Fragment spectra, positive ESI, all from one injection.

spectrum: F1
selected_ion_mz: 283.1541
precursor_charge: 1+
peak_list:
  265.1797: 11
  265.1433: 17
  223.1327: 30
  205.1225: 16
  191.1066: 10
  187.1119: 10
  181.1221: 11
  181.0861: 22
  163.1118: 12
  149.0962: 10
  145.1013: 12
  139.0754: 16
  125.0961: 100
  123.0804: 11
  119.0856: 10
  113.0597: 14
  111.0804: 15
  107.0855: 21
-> Composition C15H23O5+; not identified further. tR 403 s.
Peak formulas, by exact mass: 107.0855 = C8H11+; 111.0804 = C7H11O+; 113.0597 = C6H9O2+; 119.0856 = C9H11+; 123.0804 = C8H11O+; 125.0961 = C8H13O+; 139.0754 = C8H11O2+; 145.1013 = C11H13+; 149.0962 = C10H13O+; 163.1118 = C11H15O+; 181.0861 = C10H13O3+; 181.1221 = C11H17O2+; 187.1119 = C13H15O+ (loss of C2H8O4); 191.1066 = C12H15O2+ (loss of C3H8O3); 205.1225 = C13H17O2+ (loss of C2H6O3); 223.1327 = C13H19O3+ (loss of C2H4O2); 265.1433 = C15H21O4+ (loss of H2O)

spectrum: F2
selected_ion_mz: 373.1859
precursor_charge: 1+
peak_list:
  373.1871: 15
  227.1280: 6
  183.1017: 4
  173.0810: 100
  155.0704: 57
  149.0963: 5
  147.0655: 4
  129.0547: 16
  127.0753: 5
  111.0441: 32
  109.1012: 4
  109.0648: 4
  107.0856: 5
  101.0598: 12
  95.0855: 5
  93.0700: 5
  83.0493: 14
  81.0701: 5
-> Composition C18H29O8+; not identified further. tR 404 s.
Peak formulas, by exact mass: 81.0701 = C6H9+; 83.0493 = C5H7O+; 93.0700 = C7H9+; 95.0855 = C7H11+; 101.0598 = C5H9O2+; 107.0856 = C8H11+; 109.1012 = C8H13+; 111.0441 = C6H7O2+; 127.0753 = C7H11O2+; 129.0547 = C6H9O3+; 147.0655 = C6H11O4+; 149.0963 = C10H13O+; 155.0704 = C8H11O3+; 173.0810 = C8H13O4+; 183.1017 = C10H15O3+; 227.1280 = C12H19O4+; 373.1871 = C18H29O8+ (precursor)

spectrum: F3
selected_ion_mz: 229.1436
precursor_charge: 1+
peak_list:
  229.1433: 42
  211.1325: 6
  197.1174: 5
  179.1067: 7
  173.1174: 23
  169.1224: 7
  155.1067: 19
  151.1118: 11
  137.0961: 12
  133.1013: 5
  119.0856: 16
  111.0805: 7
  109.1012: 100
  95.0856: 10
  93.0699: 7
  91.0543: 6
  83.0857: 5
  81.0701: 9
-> Likely formula C12H20O4 ([M+H]+, ion C12H21O4+). tR 404 s.
Peak formulas, by exact mass: 81.0701 = C6H9+; 83.0857 = C6H11+; 91.0543 = C7H7+; 93.0699 = C7H9+; 95.0856 = C7H11+; 109.1012 = C8H13+; 111.0805 = C7H11O+; 119.0856 = C9H11+; 133.1013 = C10H13+ (loss of C2H8O4); 137.0961 = C9H13O+ (loss of C3H8O3); 151.1118 = C10H15O+ (loss of C2H6O3); 155.1067 = C9H15O2+ (loss of C3H6O2); 169.1224 = C10H17O2+ (loss of C2H4O2); 173.1174 = C9H17O3+ (loss of C3H4O); 179.1067 = C11H15O2+ (loss of CH6O2); 197.1174 = C11H17O3+ (loss of CH4O); 211.1325 = C12H19O3+ (loss of H2O); 229.1433 = C12H21O4+ (precursor)

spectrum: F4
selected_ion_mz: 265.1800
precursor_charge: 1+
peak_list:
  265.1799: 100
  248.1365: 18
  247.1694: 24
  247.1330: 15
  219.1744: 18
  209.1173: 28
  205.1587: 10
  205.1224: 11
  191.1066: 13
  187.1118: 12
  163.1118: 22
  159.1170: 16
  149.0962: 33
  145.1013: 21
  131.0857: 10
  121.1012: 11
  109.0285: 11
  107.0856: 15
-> Composition C16H25O3+; not identified further. tR 405 s.
Peak formulas, by exact mass: 107.0856 = C8H11+; 109.0285 = C6H5O2+; 121.1012 = C9H13+; 131.0857 = C10H11+; 145.1013 = C11H13+; 149.0962 = C10H13O+; 159.1170 = C12H15+; 163.1118 = C11H15O+; 187.1118 = C13H15O+ (loss of C3H10O2); 191.1066 = C12H15O2+ (loss of C4H10O); 205.1224 = C13H17O2+ (loss of C3H8O); 205.1587 = C14H21O+ (loss of C2H4O2); 209.1173 = C12H17O3+ (loss of C4H8); 219.1744 = C15H23O+ (loss of CH2O2); 247.1694 = C16H23O2+ (loss of H2O); 265.1799 = C16H25O3+ (precursor)

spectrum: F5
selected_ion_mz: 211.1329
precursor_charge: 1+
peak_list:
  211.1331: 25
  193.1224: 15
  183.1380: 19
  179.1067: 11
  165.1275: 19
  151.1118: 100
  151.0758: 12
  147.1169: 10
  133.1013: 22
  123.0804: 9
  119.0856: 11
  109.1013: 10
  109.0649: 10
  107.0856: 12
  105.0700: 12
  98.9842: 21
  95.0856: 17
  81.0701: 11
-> Composition C12H19O3+; not identified further. tR 405 s.
Peak formulas, by exact mass: 81.0701 = C6H9+; 95.0856 = C7H11+; 105.0700 = C8H9+; 107.0856 = C8H11+; 109.0649 = C7H9O+; 109.1013 = C8H13+; 119.0856 = C9H11+ (loss of C3H8O3); 123.0804 = C8H11O+ (loss of C4H8O2); 133.1013 = C10H13+ (loss of C2H6O3); 147.1169 = C11H15+ (loss of CH2O2 + H2O); 151.0758 = C9H11O2+ (loss of C3H8O); 151.1118 = C10H15O+ (loss of C2H4O2); 165.1275 = C11H17O+ (loss of CH2O2); 179.1067 = C11H15O2+ (loss of CH4O); 183.1380 = C11H19O2+ (loss of CO); 193.1224 = C12H17O2+ (loss of H2O); 211.1331 = C12H19O3+ (precursor)

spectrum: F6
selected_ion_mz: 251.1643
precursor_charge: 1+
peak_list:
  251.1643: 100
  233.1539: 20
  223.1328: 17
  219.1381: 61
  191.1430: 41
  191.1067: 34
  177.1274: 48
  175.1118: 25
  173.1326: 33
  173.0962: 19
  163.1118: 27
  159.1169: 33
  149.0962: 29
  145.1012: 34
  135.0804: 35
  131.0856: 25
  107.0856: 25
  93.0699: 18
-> Composition C15H23O3+; not identified further. tR 406 s.
Peak formulas, by exact mass: 93.0699 = C7H9+; 107.0856 = C8H11+; 131.0856 = C10H11+; 135.0804 = C9H11O+; 145.1012 = C11H13+; 149.0962 = C10H13O+; 159.1169 = C12H15+ (loss of C3H8O3); 163.1118 = C11H15O+ (loss of C4H8O2); 173.0962 = C12H13O+ (loss of C3H10O2); 173.1326 = C13H17+ (loss of C2H6O3); 175.1118 = C12H15O+ (loss of C3H8O2); 177.1274 = C12H17O+ (loss of C3H6O2); 191.1067 = C12H15O2+ (loss of C3H8O); 191.1430 = C13H19O+ (loss of C2H4O2); 219.1381 = C14H19O2+ (loss of CH4O); 223.1328 = C13H19O3+ (loss of C2H4); 233.1539 = C15H21O2+ (loss of H2O); 251.1643 = C15H23O3+ (precursor)

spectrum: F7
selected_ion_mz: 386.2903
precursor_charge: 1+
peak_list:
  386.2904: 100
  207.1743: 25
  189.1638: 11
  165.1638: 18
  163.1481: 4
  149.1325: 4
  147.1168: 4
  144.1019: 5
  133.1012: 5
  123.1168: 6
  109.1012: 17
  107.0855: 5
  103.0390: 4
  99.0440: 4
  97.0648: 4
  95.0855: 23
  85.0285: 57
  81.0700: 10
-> acylcarnitine; CAR 14:1;O; C21H39NO5; [M+H]+. tR 407 s.
Peak formulas, by exact mass: 81.0700 = C6H9+; 85.0285 = C4H5O2+; 95.0855 = C7H11+; 97.0648 = C6H9O+; 99.0440 = C5H7O2+; 103.0390 = C4H7O3+; 107.0855 = C8H11+; 109.1012 = C8H13+; 123.1168 = C9H15+; 133.1012 = C10H13+; 144.1019 = C7H14NO2+; 147.1168 = C11H15+; 149.1325 = C11H17+; 163.1481 = C12H19+; 165.1638 = C12H21+; 189.1638 = C14H21+; 207.1743 = C14H23O+; 386.2904 = C21H40NO5+ (precursor)

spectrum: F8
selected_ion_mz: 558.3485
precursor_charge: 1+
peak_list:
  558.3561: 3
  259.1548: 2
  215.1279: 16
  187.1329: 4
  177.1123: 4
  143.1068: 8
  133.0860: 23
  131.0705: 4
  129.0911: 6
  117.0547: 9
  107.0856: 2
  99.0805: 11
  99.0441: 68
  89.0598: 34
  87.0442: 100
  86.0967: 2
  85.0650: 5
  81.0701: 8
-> Likely formula C25H48O12 ([M+NH4]+, ion C25H52NO12+). tR 407 s.
Peak formulas, by exact mass: 81.0701 = C6H9+; 85.0650 = C5H9O+; 87.0442 = C4H7O2+; 89.0598 = C4H9O2+; 99.0441 = C5H7O2+; 99.0805 = C6H11O+; 117.0547 = C5H9O3+; 129.0911 = C7H13O2+; 131.0705 = C6H11O3+; 133.0860 = C6H13O3+; 143.1068 = C8H15O2+; 177.1123 = C8H17O4+; 187.1329 = C10H19O3+; 215.1279 = C11H19O4+

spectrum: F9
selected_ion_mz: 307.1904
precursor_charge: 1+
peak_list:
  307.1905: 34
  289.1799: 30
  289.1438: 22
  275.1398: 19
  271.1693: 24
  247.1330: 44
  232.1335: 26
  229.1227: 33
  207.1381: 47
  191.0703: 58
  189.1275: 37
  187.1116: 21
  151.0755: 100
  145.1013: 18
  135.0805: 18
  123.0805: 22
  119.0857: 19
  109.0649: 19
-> Composition C18H27O4+; not identified further. tR 407 s.
Peak formulas, by exact mass: 109.0649 = C7H9O+; 119.0857 = C9H11+; 123.0805 = C8H11O+; 135.0805 = C9H11O+; 145.1013 = C11H13+; 151.0755 = C9H11O2+; 187.1116 = C13H15O+; 189.1275 = C13H17O+; 191.0703 = C11H11O3+; 207.1381 = C13H19O2+; 229.1227 = C15H17O2+ (loss of C3H10O2); 247.1330 = C15H19O3+ (loss of C3H8O); 271.1693 = C18H23O2+ (loss of 2 H2O); 289.1799 = C18H25O3+ (loss of H2O); 307.1905 = C18H27O4+ (precursor)

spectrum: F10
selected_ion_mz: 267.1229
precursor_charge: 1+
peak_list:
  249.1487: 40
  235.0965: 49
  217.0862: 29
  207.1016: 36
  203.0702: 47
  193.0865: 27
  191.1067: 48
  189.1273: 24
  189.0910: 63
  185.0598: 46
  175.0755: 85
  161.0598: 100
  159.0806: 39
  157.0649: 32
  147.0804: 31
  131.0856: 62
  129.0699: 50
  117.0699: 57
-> Composition C14H19O5+; not identified further. tR 408 s.
Peak formulas, by exact mass: 117.0699 = C9H9+; 129.0699 = C10H9+; 131.0856 = C10H11+; 147.0804 = C10H11O+; 157.0649 = C11H9O+; 159.0806 = C11H11O+; 161.0598 = C10H9O2+; 175.0755 = C11H11O2+ (loss of C3H8O3); 185.0598 = C12H9O2+ (loss of C2H10O3); 189.0910 = C12H13O2+ (loss of C2H6O3); 189.1273 = C13H17O+ (loss of CH2O4); 191.1067 = C12H15O2+ (loss of C2H4O3); 193.0865 = C11H13O3+ (loss of C3H6O2); 203.0702 = C12H11O3+ (loss of C2H8O2); 207.1016 = C12H15O3+ (loss of C2H4O2); 217.0862 = C13H13O3+ (loss of CH6O2); 235.0965 = C13H15O4+ (loss of CH4O)

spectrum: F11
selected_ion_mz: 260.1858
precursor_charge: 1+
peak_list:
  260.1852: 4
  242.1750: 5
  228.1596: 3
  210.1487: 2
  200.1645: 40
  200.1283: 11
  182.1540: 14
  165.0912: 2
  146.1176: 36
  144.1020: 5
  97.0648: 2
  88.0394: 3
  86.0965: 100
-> Composition C13H26NO4+; not identified further. tR 409 s.
Peak formulas, by exact mass: 86.0965 = C5H12N+; 144.1020 = C7H14NO2+; 146.1176 = C7H16NO2+; 182.1540 = C11H20NO+ (loss of C2H6O3); 200.1283 = C10H18NO3+ (loss of C3H8O); 200.1645 = C11H22NO2+ (loss of C2H4O2); 242.1750 = C13H24NO3+ (loss of H2O); 260.1852 = C13H26NO4+ (precursor)

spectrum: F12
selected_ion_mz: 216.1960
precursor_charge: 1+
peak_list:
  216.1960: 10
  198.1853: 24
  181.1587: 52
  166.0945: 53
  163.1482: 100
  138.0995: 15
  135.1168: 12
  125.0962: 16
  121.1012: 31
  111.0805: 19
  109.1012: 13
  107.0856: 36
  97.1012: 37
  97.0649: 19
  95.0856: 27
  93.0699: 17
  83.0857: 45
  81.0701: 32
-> Composition C12H26NO2+; not identified further. tR 410 s.
Peak formulas, by exact mass: 81.0701 = C6H9+; 83.0857 = C6H11+; 93.0699 = C7H9+; 95.0856 = C7H11+; 97.0649 = C6H9O+; 97.1012 = C7H13+; 107.0856 = C8H11+; 109.1012 = C8H13+; 111.0805 = C7H11O+; 121.1012 = C9H13+ (loss of C3H13NO2); 135.1168 = C10H15+ (loss of C2H11NO2); 163.1482 = C12H19+ (loss of 2 H2O + NH3); 181.1587 = C12H21O+ (loss of H2O + NH3); 198.1853 = C12H24NO+ (loss of H2O); 216.1960 = C12H26NO2+ (precursor)

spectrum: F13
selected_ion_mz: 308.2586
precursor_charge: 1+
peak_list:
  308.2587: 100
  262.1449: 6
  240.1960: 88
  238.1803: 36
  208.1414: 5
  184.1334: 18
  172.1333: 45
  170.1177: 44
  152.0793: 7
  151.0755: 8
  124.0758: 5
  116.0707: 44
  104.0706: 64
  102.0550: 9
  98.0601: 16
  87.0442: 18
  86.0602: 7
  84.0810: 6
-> Composition C19H34NO2+; not identified further. tR 410 s.
Peak formulas, by exact mass: 84.0810 = C5H10N+; 86.0602 = C4H8NO+; 87.0442 = C4H7O2+; 98.0601 = C5H8NO+; 102.0550 = C4H8NO2+; 104.0706 = C4H10NO2+; 116.0707 = C5H10NO2+; 124.0758 = C7H10NO+; 151.0755 = C9H11O2+; 170.1177 = C9H16NO2+; 172.1333 = C9H18NO2+; 184.1334 = C10H18NO2+; 238.1803 = C14H24NO2+ (loss of C5H10); 240.1960 = C14H26NO2+ (loss of C5H8); 308.2587 = C19H34NO2+ (precursor)

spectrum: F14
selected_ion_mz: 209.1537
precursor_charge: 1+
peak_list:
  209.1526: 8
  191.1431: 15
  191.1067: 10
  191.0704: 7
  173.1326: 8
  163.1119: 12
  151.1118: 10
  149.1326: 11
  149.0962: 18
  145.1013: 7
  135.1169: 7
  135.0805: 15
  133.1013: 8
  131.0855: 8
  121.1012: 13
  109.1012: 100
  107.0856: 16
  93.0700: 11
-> Composition C13H21O2+; not identified further. tR 410 s.
Peak formulas, by exact mass: 93.0700 = C7H9+; 107.0856 = C8H11+; 109.1012 = C8H13+; 121.1012 = C9H13+ (loss of C4H8O2); 131.0855 = C10H11+ (loss of C3H10O2); 133.1013 = C10H13+ (loss of C3H8O2); 135.0805 = C9H11O+ (loss of C4H10O); 135.1169 = C10H15+ (loss of C3H6O2); 145.1013 = C11H13+ (loss of C2H8O2); 149.0962 = C10H13O+ (loss of C3H8O); 149.1326 = C11H17+ (loss of C2H4O2); 151.1118 = C10H15O+ (loss of C3H6O); 163.1119 = C11H15O+ (loss of C2H6O); 173.1326 = C13H17+ (loss of 2 H2O); 191.1431 = C13H19O+ (loss of H2O); 209.1526 = C13H21O2+ (precursor)

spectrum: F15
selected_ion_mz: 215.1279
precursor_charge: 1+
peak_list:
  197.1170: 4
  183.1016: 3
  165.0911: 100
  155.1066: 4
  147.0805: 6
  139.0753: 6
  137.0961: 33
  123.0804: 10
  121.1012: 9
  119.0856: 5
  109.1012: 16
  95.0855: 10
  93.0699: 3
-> Composition C11H19O4+; not identified further. tR 411 s.
Peak formulas, by exact mass: 95.0855 = C7H11+; 109.1012 = C8H13+; 119.0856 = C9H11+ (loss of C2H8O4); 121.1012 = C9H13+ (loss of C2H6O4); 123.0804 = C8H11O+ (loss of C3H8O3); 137.0961 = C9H13O+ (loss of C2H6O3); 139.0753 = C8H11O2+ (loss of C3H8O2); 147.0805 = C10H11O+ (loss of CH8O3); 165.0911 = C10H13O2+ (loss of CH6O2)

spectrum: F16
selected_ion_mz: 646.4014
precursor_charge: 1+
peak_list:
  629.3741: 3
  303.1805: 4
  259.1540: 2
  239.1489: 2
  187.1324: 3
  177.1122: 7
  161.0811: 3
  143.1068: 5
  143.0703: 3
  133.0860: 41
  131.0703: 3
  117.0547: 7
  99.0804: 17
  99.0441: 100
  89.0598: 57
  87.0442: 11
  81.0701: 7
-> Likely formula C29H56O14 ([M+NH4]+, ion C29H60NO14+). tR 411 s.
Chance of each structure for C29H56O14 [M+NH4]+: C#CCOCCOCCOCCOCCOCCOCCOCCOCCOCCOCCOCCOCCOCCO: 0.21; none of these: 0.79
Peak formulas, by exact mass: 81.0701 = C6H9+; 87.0442 = C4H7O2+; 89.0598 = C4H9O2+; 99.0441 = C5H7O2+; 99.0804 = C6H11O+; 117.0547 = C5H9O3+; 133.0860 = C6H13O3+; 143.1068 = C8H15O2+; 177.1122 = C8H17O4+

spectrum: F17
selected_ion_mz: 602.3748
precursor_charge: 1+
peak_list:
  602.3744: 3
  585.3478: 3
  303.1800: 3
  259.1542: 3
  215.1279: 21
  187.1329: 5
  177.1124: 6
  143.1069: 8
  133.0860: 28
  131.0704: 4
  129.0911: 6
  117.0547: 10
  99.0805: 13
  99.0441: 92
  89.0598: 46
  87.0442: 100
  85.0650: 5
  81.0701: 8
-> Likely formula C27H52O13 ([M+NH4]+, ion C27H56NO13+). tR 412 s.
Peak formulas, by exact mass: 81.0701 = C6H9+; 85.0650 = C5H9O+; 87.0442 = C4H7O2+; 89.0598 = C4H9O2+; 99.0441 = C5H7O2+; 99.0805 = C6H11O+; 117.0547 = C5H9O3+; 129.0911 = C7H13O2+; 131.0704 = C6H11O3+; 133.0860 = C6H13O3+; 143.1069 = C8H15O2+; 177.1124 = C8H17O4+; 187.1329 = C10H19O3+; 215.1279 = C11H19O4+; 602.3744 = C27H56NO13+ (precursor)

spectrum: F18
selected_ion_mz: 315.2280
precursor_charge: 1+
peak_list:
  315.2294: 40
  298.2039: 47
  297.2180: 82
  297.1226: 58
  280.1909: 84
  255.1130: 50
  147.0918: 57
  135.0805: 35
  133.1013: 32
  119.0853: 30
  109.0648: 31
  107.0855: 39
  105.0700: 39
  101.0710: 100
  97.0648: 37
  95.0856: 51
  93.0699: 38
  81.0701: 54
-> Composition C16H31N2O4+; not identified further. tR 412 s.
Peak formulas, by exact mass: 81.0701 = C6H9+; 93.0699 = C7H9+; 95.0856 = C7H11+; 97.0648 = C6H9O+; 101.0710 = C4H9N2O+; 105.0700 = C8H9+; 107.0855 = C8H11+; 109.0648 = C7H9O+; 119.0853 = C9H11+; 133.1013 = C10H13+; 135.0805 = C9H11O+; 147.0918 = C9H11N2+; 280.1909 = C16H26NO3+ (loss of H2O + NH3); 297.2180 = C16H29N2O3+ (loss of H2O); 315.2294 = C16H31N2O4+ (precursor)

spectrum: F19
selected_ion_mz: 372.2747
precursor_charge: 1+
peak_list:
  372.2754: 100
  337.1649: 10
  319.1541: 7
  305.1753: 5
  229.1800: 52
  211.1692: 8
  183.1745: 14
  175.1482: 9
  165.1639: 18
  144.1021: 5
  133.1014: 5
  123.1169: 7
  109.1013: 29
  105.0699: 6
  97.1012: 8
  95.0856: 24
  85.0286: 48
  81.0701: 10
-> Fragments are those of a acylcarnitine. Mass fits CAR 13:1;O, C20H37NO5, as [M+H]+. tR 412 s.
Peak formulas, by exact mass: 81.0701 = C6H9+; 85.0286 = C4H5O2+; 95.0856 = C7H11+; 97.1012 = C7H13+; 105.0699 = C8H9+; 109.1013 = C8H13+; 123.1169 = C9H15+; 133.1014 = C10H13+; 144.1021 = C7H14NO2+; 165.1639 = C12H21+; 175.1482 = C13H19+; 183.1745 = C12H23O+; 211.1692 = C13H23O2+; 229.1800 = C13H25O3+; 372.2754 = C20H38NO5+ (precursor)

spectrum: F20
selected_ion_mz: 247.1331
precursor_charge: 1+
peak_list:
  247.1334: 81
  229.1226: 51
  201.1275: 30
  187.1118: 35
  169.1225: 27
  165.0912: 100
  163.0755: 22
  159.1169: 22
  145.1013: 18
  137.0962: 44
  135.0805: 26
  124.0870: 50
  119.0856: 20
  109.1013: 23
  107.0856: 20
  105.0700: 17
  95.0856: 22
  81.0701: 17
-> Composition C15H19O3+; not identified further. tR 412 s.
Peak formulas, by exact mass: 81.0701 = C6H9+; 95.0856 = C7H11+; 105.0700 = C8H9+; 107.0856 = C8H11+; 109.1013 = C8H13+; 119.0856 = C9H11+; 135.0805 = C9H11O+; 137.0962 = C9H13O+; 145.1013 = C11H13+; 159.1169 = C12H15+ (loss of C3H4O3); 163.0755 = C10H11O2+ (loss of C5H8O); 165.0912 = C10H13O2+ (loss of C5H6O); 187.1118 = C13H15O+ (loss of C2H4O2); 201.1275 = C14H17O+ (loss of CH2O2); 229.1226 = C15H17O2+ (loss of H2O); 247.1334 = C15H19O3+ (precursor)

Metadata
Source given for the study: environmental samples
Mass spectrometer: Q Exactive
Study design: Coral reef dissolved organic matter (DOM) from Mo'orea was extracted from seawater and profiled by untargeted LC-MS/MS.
Setting: coral reef, Mo'orea
Method: Q Exactive LC-MS/MS, PPL extract
Material: seawater DOM (PPL extract)
Study: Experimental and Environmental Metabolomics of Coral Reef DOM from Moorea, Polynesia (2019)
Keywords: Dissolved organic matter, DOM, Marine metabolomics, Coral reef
